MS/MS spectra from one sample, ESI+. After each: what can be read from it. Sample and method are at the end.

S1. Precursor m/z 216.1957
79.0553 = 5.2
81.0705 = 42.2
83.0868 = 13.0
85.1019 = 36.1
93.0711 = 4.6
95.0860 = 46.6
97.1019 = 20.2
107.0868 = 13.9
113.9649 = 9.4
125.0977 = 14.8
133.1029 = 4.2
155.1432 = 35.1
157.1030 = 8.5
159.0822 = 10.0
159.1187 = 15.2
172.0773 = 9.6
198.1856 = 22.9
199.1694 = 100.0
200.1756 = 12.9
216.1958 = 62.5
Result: C12H26NO2+; most likely C12H25NO2 as [M+H]+. No structure assigned. Likely class: Organonitrogen compounds. Confidence 0.98. Elutes at 4.3 min.
Structure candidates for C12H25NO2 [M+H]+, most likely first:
- NAE 10:0, CCCCCCCCCC(=O)NCCO: 0.46
- 2-aminoethyl decanoate, CCCCCCCCCC(=O)OCCN: 0.06
- none of these: 0.48
Peak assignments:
- 216.1958: C12H26NO2+ (precursor)
- 199.1694: C12H23O2+
- 198.1856: C12H24NO+
- 155.1432: C10H19O+
- 97.1019: C7H13+
- 95.0860: C7H11+
- 85.1019: C6H13+
- 81.0705: C6H9+
- 79.0553: C6H7+

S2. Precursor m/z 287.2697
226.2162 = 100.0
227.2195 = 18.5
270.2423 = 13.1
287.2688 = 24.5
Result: C16H35N2O2+; most likely C16H34N2O2 as [M+H]+. No structure assigned. Confidence 0.99. Elutes at 4.3 min.
Structure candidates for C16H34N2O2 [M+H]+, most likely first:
- N-[2-(2-hydroxyethylamino)ethyl]dodecanamide, CCCCCCCCCCCC(=O)NCCNCCO: 0.47
- N-(2-aminoethyl)-N-(2-hydroxyethyl)dodecanamide, CCCCCCCCCCCC(=O)N(CCN)CCO: 0.05
- none of these: 0.48
Peak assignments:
- 287.2688: C16H35N2O2+ (precursor)
- 270.2423: C16H32NO2+
- 226.2162: C14H28NO+

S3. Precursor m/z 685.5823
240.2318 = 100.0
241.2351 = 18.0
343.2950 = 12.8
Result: Composition C38H77N4O6+; not identified further. Confidence 0.97. Elutes at 4.4 min.
Structure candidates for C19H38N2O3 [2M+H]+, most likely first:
- Lauramidopropyl betaine, CCCCCCCCCCCC(=O)NCCC[N+](C)(C)CC(=O)[O-]: 0.30
- none of these: 0.70
Peak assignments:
- 343.2950: C19H39N2O3+
- 240.2318: C15H30NO+

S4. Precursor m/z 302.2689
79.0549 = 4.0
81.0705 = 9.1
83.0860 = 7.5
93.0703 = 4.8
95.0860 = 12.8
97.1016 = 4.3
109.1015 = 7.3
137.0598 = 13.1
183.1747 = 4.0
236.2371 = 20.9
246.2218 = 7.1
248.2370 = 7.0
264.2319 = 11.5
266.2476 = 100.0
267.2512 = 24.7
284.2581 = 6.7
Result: C17H36NO3+; most likely C17H35NO3 as [M+H]+. No structure assigned. Confidence 0.98. Elutes at 4.4 min.
Peak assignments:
- 284.2581: C17H34NO2+
- 266.2476: C17H32NO+
- 248.2370: C17H30N+
- 236.2371: C16H30N+
- 183.1747: C12H23O+
- 109.1015: C8H13+
- 97.1016: C7H13+
- 95.0860: C7H11+
- 93.0703: C7H9+
- 83.0860: C6H11+
- 81.0705: C6H9+
- 79.0549: C6H7+

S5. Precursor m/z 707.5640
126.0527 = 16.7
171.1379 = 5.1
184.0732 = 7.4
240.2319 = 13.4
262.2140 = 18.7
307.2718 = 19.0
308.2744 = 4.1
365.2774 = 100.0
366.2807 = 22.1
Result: Composition C38H76N4NaO6+; not identified further. Likely class: Carboxylic acids and derivatives. Confidence 0.98. Elutes at 4.4 min.
Peak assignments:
- 307.2718: C17H36N2NaO+
- 262.2140: C15H29NNaO+
- 240.2319: C15H30NO+
- 171.1379: C10H19O2+
- 126.0527: C4H9NNaO2+

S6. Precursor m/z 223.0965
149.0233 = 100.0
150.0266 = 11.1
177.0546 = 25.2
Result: [M+H]+ of C12H14O4: Diethyl phthalate, CCOC(=O)c1ccccc1C(=O)OCC. Likely class: Benzene and substituted derivatives. Confidence 0.91. Elutes at 4.4 min.
Structure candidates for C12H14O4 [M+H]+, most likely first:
- Diethyl phthalate, CCOC(=O)c1ccccc1C(=O)OCC: 0.91
- none of these: 0.09
Peak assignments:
- 177.0546: C10H9O3+
- 149.0233: C8H5O3+

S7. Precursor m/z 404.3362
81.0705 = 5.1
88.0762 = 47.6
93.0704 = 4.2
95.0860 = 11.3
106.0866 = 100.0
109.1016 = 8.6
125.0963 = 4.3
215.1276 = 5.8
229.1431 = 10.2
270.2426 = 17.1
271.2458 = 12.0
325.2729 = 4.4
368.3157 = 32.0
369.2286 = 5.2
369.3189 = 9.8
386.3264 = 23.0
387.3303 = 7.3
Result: C22H46NO5+; most likely C22H45NO5 as [M+H]+. No structure assigned. Likely class: Fatty Acyls. Confidence 0.94. Elutes at 4.5 min.
Structure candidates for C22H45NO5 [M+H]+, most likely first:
- CCCCCCCCC(O)C(O)CCCCCCCC(=O)N(CCO)CCO (in silico): 0.15
- none of these: 0.85
Peak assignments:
- 386.3264: C22H44NO4+
- 368.3157: C22H42NO3+
- 325.2729: C20H37O3+
- 270.2426: C16H32NO2+
- 215.1276: C11H19O4+
- 125.0963: C8H13O+
- 109.1016: C8H13+
- 106.0866: C4H12NO2+
- 95.0860: C7H11+
- 93.0704: C7H9+
- 88.0762: C4H10NO+
- 81.0705: C6H9+

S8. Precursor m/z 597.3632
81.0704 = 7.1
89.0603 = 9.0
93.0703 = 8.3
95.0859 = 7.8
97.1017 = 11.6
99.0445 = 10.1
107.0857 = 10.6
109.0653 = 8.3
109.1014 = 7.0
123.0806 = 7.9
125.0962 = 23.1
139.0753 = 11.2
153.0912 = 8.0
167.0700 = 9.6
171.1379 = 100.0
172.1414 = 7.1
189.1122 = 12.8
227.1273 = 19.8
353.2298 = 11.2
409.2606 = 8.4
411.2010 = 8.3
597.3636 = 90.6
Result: Level 4: C32H52O10 | [M+H]+. Elutes at 4.5 min.
Peak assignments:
- 597.3636: C32H53O10+ (precursor)
- 411.2010: C21H31O8+
- 227.1273: C12H19O4+
- 189.1122: C9H17O4+
- 171.1379: C10H19O2+
- 167.0700: C9H11O3+
- 153.0912: C9H13O2+
- 139.0753: C8H11O2+
- 125.0962: C8H13O+
- 123.0806: C8H11O+
- 109.1014: C8H13+
- 109.0653: C7H9O+
- 107.0857: C8H11+
- 99.0445: C5H7O2+
- 97.1017: C7H13+
- 95.0859: C7H11+
- 93.0703: C7H9+
- 89.0603: C4H9O2+
- 81.0704: C6H9+

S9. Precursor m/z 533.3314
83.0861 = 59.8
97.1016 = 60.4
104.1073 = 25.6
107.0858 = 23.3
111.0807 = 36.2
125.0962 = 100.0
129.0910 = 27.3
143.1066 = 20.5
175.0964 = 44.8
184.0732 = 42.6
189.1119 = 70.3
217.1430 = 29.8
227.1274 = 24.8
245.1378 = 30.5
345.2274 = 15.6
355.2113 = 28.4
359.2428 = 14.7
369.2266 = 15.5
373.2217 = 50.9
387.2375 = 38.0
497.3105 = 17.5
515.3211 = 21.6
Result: Level 4: C27H48O10 | [M+H]+. Elutes at 4.5 min.
Peak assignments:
- 515.3211: C27H47O9+
- 497.3105: C27H45O8+
- 387.2375: C20H35O7+
- 373.2217: C19H33O7+
- 369.2266: C20H33O6+
- 359.2428: C19H35O6+
- 355.2113: C19H31O6+
- 345.2274: C18H33O6+
- 245.1378: C12H21O5+
- 227.1274: C12H19O4+
- 217.1430: C11H21O4+
- 189.1119: C9H17O4+
- 184.0732: C9H12O4+•
- 175.0964: C8H15O4+
- 143.1066: C8H15O2+
- 129.0910: C7H13O2+
- 125.0962: C8H13O+
- 111.0807: C7H11O+
- 107.0858: C8H11+
- 97.1016: C7H13+
- 83.0861: C6H11+

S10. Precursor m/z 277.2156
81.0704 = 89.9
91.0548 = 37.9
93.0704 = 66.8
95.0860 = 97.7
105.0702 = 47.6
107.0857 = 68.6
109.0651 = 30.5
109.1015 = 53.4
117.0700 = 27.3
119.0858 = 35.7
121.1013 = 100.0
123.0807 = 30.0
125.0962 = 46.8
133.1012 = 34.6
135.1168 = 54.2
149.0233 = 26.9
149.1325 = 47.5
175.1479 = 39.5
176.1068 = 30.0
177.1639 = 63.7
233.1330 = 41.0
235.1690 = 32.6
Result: Composition C18H29O2+; not identified further. Confidence 1.00. Elutes at 4.5 min.
Peak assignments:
- 235.1690: C15H23O2+
- 177.1639: C13H21+
- 175.1479: C13H19+
- 149.1325: C11H17+
- 135.1168: C10H15+
- 133.1012: C10H13+
- 125.0962: C8H13O+
- 123.0807: C8H11O+
- 121.1013: C9H13+
- 119.0858: C9H11+
- 117.0700: C9H9+
- 109.1015: C8H13+
- 109.0651: C7H9O+
- 107.0857: C8H11+
- 105.0702: C8H9+
- 95.0860: C7H11+
- 93.0704: C7H9+
- 91.0548: C7H7+
- 81.0704: C6H9+

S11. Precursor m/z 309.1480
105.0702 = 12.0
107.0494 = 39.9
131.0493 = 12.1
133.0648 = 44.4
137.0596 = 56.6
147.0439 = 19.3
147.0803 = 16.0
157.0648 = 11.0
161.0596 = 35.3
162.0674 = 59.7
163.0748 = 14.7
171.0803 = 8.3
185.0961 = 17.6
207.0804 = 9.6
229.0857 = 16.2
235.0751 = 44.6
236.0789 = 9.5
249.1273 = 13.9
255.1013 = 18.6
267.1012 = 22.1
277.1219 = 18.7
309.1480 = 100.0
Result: Composition C20H21O3+; not identified further. Confidence 0.98. Elutes at 4.5 min.
Peak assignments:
- 309.1480: C20H21O3+ (precursor)
- 277.1219: C19H17O2+
- 267.1012: C17H15O3+
- 255.1013: C16H15O3+
- 249.1273: C18H17O+
- 235.0751: C16H11O2+
- 229.0857: C14H13O3+
- 207.0804: C15H11O+
- 185.0961: C13H13O+
- 171.0803: C12H11O+
- 163.0748: C10H11O2+
- 162.0674: C10H10O2+•
- 161.0596: C10H9O2+
- 157.0648: C11H9O+
- 147.0803: C10H11O+
- 147.0439: C9H7O2+
- 137.0596: C8H9O2+
- 133.0648: C9H9O+
- 131.0493: C9H7O+
- 107.0494: C7H7O+
- 105.0702: C8H9+

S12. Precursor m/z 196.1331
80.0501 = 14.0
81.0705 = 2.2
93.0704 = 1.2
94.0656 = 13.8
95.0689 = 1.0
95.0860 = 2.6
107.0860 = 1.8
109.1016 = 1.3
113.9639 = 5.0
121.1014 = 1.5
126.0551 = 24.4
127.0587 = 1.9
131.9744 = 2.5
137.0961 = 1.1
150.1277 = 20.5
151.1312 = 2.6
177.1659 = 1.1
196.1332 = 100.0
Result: Composition C11H18NO2+; not identified further. Confidence 0.99. Elutes at 4.6 min.
Peak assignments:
- 196.1332: C11H18NO2+ (precursor)
- 150.1277: C10H16N+
- 137.0961: C9H13O+
- 126.0551: C6H8NO2+
- 121.1014: C9H13+
- 109.1016: C8H13+
- 107.0860: C8H11+
- 95.0860: C7H11+
- 94.0656: C6H8N+
- 93.0704: C7H9+
- 81.0705: C6H9+
- 80.0501: C5H6N+

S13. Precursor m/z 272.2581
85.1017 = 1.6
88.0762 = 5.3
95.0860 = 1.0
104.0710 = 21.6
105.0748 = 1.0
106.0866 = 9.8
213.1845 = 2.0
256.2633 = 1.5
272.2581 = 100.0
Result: Composition C16H34NO2+; not identified further. Confidence 0.99. Elutes at 4.6 min.
Peak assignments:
- 272.2581: C16H34NO2+ (precursor)
- 213.1845: C13H25O2+
- 106.0866: C4H12NO2+
- 104.0710: C4H10NO2+
- 95.0860: C7H11+
- 88.0762: C4H10NO+
- 85.1017: C6H13+

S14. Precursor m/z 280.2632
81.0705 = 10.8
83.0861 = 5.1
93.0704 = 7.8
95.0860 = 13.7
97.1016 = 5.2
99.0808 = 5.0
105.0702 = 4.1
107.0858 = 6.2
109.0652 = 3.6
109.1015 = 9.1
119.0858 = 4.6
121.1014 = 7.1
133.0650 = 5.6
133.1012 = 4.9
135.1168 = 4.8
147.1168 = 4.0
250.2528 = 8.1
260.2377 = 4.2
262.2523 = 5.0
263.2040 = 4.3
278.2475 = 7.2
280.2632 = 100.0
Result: Composition C18H34NO+; not identified further. Confidence 0.99. Elutes at 4.7 min.
Peak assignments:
- 280.2632: C18H34NO+ (precursor)
- 262.2523: C18H32N+
- 250.2528: C17H32N+
- 147.1168: C11H15+
- 135.1168: C10H15+
- 133.1012: C10H13+
- 121.1014: C9H13+
- 119.0858: C9H11+
- 109.1015: C8H13+
- 109.0652: C7H9O+
- 107.0858: C8H11+
- 105.0702: C8H9+
- 99.0808: C6H11O+
- 97.1016: C7H13+
- 95.0860: C7H11+
- 93.0704: C7H9+
- 83.0861: C6H11+
- 81.0705: C6H9+

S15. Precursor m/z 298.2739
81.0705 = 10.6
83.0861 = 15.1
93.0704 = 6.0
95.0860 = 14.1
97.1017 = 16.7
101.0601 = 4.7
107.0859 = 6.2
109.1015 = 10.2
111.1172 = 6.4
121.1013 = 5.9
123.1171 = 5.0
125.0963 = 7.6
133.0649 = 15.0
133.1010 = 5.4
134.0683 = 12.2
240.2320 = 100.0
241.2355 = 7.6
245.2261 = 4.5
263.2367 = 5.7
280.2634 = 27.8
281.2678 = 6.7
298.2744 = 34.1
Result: Composition C18H36NO2+; not identified further. Confidence 0.99. Elutes at 4.7 min.
Peak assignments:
- 298.2744: C18H36NO2+ (precursor)
- 280.2634: C18H34NO+
- 263.2367: C18H31O+
- 245.2261: C18H29+
- 240.2320: C15H30NO+
- 133.1010: C10H13+
- 125.0963: C8H13O+
- 123.1171: C9H15+
- 121.1013: C9H13+
- 111.1172: C8H15+
- 109.1015: C8H13+
- 107.0859: C8H11+
- 101.0601: C5H9O2+
- 97.1017: C7H13+
- 95.0860: C7H11+
- 93.0704: C7H9+
- 83.0861: C6H11+
- 81.0705: C6H9+

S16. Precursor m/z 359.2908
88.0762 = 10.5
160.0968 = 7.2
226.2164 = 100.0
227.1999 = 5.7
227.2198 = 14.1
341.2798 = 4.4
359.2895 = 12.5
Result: Ion formula probably C19H39N2O4+. Confidence 0.73. Elutes at 4.7 min.
Structure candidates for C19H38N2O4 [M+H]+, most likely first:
- CCCCCCCCCCCC(=O)NCCN(CCO)C(C)C(=O)O: 0.14
- CCCCCCCCCCCC(=O)NCCN(CCO)CCC(=O)O: 0.11
- none of these: 0.75
Peak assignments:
- 359.2895: C19H39N2O4+ (precursor)
- 341.2798: C19H37N2O3+
- 227.1999: C14H27O2+
- 226.2164: C14H28NO+
- 160.0968: C7H14NO3+
- 88.0762: C4H10NO+

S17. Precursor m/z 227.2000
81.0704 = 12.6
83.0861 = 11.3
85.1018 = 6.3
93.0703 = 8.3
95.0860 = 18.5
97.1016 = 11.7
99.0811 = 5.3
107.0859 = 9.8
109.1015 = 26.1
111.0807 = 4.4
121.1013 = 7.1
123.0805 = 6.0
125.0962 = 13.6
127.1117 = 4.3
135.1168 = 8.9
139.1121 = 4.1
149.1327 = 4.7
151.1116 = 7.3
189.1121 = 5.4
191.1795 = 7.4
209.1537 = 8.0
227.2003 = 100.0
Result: Composition C14H27O2+; not identified further. Confidence 1.00. Elutes at 4.8 min.
Peak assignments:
- 227.2003: C14H27O2+ (precursor)
- 191.1795: C14H23+
- 149.1327: C11H17+
- 139.1121: C9H15O+
- 127.1117: C8H15O+
- 125.0962: C8H13O+
- 123.0805: C8H11O+
- 121.1013: C9H13+
- 111.0807: C7H11O+
- 109.1015: C8H13+
- 107.0859: C8H11+
- 99.0811: C6H11O+
- 97.1016: C7H13+
- 95.0860: C7H11+
- 93.0703: C7H9+
- 85.1018: C6H13+
- 83.0861: C6H11+
- 81.0704: C6H9+

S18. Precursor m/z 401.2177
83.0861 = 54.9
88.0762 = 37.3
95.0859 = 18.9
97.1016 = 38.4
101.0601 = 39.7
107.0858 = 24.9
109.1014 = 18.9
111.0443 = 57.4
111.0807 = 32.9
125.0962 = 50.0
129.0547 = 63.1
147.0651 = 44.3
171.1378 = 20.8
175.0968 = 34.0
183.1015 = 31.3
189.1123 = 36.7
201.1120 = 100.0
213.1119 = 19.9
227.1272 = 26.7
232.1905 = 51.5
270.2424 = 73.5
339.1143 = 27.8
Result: Composition C20H33O8+; not identified further. Confidence 0.91. Elutes at 4.8 min.
Peak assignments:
- 227.1272: C12H19O4+
- 213.1119: C11H17O4+
- 201.1120: C10H17O4+
- 189.1123: C9H17O4+
- 183.1015: C10H15O3+
- 175.0968: C8H15O4+
- 171.1378: C10H19O2+
- 147.0651: C6H11O4+
- 129.0547: C6H9O3+
- 125.0962: C8H13O+
- 111.0807: C7H11O+
- 111.0443: C6H7O2+
- 109.1014: C8H13+
- 107.0858: C8H11+
- 101.0601: C5H9O2+
- 97.1016: C7H13+
- 95.0859: C7H11+
- 83.0861: C6H11+

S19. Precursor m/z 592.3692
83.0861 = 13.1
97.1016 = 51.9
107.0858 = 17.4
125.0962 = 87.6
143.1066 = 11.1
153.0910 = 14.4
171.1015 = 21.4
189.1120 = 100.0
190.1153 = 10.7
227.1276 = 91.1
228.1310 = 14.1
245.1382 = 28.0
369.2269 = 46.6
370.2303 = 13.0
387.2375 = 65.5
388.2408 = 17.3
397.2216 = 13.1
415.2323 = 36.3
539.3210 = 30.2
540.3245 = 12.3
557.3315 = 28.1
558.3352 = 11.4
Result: C29H54NO11+; most likely C29H50O11 as [M+NH4]+. No structure assigned. Confidence 1.00. Elutes at 4.8 min.
Peak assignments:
- 557.3315: C29H49O10+
- 539.3210: C29H47O9+
- 415.2323: C21H35O8+
- 387.2375: C20H35O7+
- 369.2269: C20H33O6+
- 245.1382: C12H21O5+
- 227.1276: C12H19O4+
- 189.1120: C9H17O4+
- 171.1015: C9H15O3+
- 153.0910: C9H13O2+
- 143.1066: C8H15O2+
- 125.0962: C8H13O+
- 107.0858: C8H11+
- 97.1016: C7H13+
- 83.0861: C6H11+

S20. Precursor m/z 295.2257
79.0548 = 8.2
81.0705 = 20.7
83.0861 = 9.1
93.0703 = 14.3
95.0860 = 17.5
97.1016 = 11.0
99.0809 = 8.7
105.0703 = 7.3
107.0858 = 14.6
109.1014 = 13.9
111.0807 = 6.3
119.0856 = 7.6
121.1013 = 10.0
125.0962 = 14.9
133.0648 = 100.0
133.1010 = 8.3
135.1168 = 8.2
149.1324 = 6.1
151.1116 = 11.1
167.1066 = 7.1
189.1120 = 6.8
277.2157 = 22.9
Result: C18H31O3+; most likely C18H30O3 as [M+H]+. No structure assigned. Confidence 0.92. Elutes at 4.8 min.
Peak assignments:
- 277.2157: C18H29O2+
- 167.1066: C10H15O2+
- 151.1116: C10H15O+
- 149.1324: C11H17+
- 135.1168: C10H15+
- 133.1010: C10H13+
- 133.0648: C9H9O+
- 125.0962: C8H13O+
- 121.1013: C9H13+
- 119.0856: C9H11+
- 111.0807: C7H11O+
- 109.1014: C8H13+
- 107.0858: C8H11+
- 105.0703: C8H9+
- 99.0809: C6H11O+
- 97.1016: C7H13+
- 95.0860: C7H11+
- 93.0703: C7H9+
- 83.0861: C6H11+
- 81.0705: C6H9+
- 79.0548: C6H7+

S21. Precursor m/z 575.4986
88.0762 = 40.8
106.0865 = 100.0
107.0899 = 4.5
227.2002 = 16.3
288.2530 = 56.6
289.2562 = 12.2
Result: Composition C32H67N2O6+; not identified further. Likely class: Fatty Acyls. Confidence 0.99. Elutes at 4.9 min.
Peak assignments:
- 288.2530: C16H34NO3+
- 227.2002: C14H27O2+
- 106.0865: C4H12NO2+
- 88.0762: C4H10NO+

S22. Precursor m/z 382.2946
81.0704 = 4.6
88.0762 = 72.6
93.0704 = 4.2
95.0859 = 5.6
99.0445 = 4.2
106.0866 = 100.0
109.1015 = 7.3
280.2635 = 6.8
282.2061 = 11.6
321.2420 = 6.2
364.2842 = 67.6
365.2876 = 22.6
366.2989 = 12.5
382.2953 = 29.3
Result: Composition C22H40NO4+; not identified further. Likely class: Fatty Acyls. Confidence 1.00. Elutes at 4.9 min.
Peak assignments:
- 382.2953: C22H40NO4+ (precursor)
- 364.2842: C22H38NO3+
- 321.2420: C20H33O3+
- 282.2061: C16H28NO3+
- 280.2635: C18H34NO+
- 109.1015: C8H13+
- 106.0866: C4H12NO2+
- 99.0445: C5H7O2+
- 95.0859: C7H11+
- 93.0704: C7H9+
- 88.0762: C4H10NO+
- 81.0704: C6H9+

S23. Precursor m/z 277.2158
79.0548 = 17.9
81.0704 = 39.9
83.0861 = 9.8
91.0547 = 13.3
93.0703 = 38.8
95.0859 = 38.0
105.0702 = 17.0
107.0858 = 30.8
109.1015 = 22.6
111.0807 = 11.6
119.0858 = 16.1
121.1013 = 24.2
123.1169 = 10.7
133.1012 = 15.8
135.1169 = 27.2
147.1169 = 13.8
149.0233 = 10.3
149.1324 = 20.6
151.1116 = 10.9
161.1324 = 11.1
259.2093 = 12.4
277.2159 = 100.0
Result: Composition C18H29O2+; not identified further. Confidence 1.00. Elutes at 4.9 min.
Peak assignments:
- 277.2159: C18H29O2+ (precursor)
- 161.1324: C12H17+
- 151.1116: C10H15O+
- 149.1324: C11H17+
- 147.1169: C11H15+
- 135.1169: C10H15+
- 133.1012: C10H13+
- 123.1169: C9H15+
- 121.1013: C9H13+
- 119.0858: C9H11+
- 111.0807: C7H11O+
- 109.1015: C8H13+
- 107.0858: C8H11+
- 105.0702: C8H9+
- 95.0859: C7H11+
- 93.0703: C7H9+
- 91.0547: C7H7+
- 83.0861: C6H11+
- 81.0704: C6H9+
- 79.0548: C6H7+

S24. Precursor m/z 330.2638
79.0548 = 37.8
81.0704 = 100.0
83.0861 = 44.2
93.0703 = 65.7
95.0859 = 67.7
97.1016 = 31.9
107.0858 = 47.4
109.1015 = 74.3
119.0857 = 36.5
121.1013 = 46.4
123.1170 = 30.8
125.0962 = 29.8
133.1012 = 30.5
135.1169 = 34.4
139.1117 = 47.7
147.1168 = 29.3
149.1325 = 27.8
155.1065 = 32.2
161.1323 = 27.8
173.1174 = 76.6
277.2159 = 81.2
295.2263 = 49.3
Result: Composition C18H36NO4+; not identified further. Confidence 1.00. Elutes at 4.9 min.
Peak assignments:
- 295.2263: C18H31O3+
- 277.2159: C18H29O2+
- 173.1174: C9H17O3+
- 161.1323: C12H17+
- 155.1065: C9H15O2+
- 149.1325: C11H17+
- 147.1168: C11H15+
- 139.1117: C9H15O+
- 135.1169: C10H15+
- 133.1012: C10H13+
- 125.0962: C8H13O+
- 123.1170: C9H15+
- 121.1013: C9H13+
- 119.0857: C9H11+
- 109.1015: C8H13+
- 107.0858: C8H11+
- 97.1016: C7H13+
- 95.0859: C7H11+
- 93.0703: C7H9+
- 83.0861: C6H11+
- 81.0704: C6H9+
- 79.0548: C6H7+

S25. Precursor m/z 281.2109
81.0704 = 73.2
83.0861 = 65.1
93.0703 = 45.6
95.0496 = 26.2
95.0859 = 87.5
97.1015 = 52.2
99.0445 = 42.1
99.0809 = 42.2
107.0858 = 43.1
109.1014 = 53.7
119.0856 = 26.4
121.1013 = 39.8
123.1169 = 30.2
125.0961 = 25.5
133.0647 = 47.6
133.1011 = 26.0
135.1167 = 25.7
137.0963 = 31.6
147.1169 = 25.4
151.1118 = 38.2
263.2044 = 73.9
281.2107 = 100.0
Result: Composition C17H29O3+; not identified further. Confidence 1.00. Elutes at 5.0 min.
Peak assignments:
- 281.2107: C17H29O3+ (precursor)
- 151.1118: C10H15O+
- 147.1169: C11H15+
- 137.0963: C9H13O+
- 135.1167: C10H15+
- 133.1011: C10H13+
- 133.0647: C9H9O+
- 125.0961: C8H13O+
- 123.1169: C9H15+
- 121.1013: C9H13+
- 119.0856: C9H11+
- 109.1014: C8H13+
- 107.0858: C8H11+
- 99.0809: C6H11O+
- 99.0445: C5H7O2+
- 97.1015: C7H13+
- 95.0859: C7H11+
- 95.0496: C6H7O+
- 93.0703: C7H9+
- 83.0861: C6H11+
- 81.0704: C6H9+

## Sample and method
Source: Homo sapiens
Mass spectrometer: Q Exactive
Preparation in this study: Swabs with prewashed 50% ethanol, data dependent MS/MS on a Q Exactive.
Extract: 50% ethanol swab
Material: skin or object surface swab
Project: MS Group 4 Person 4.1 through 4.4
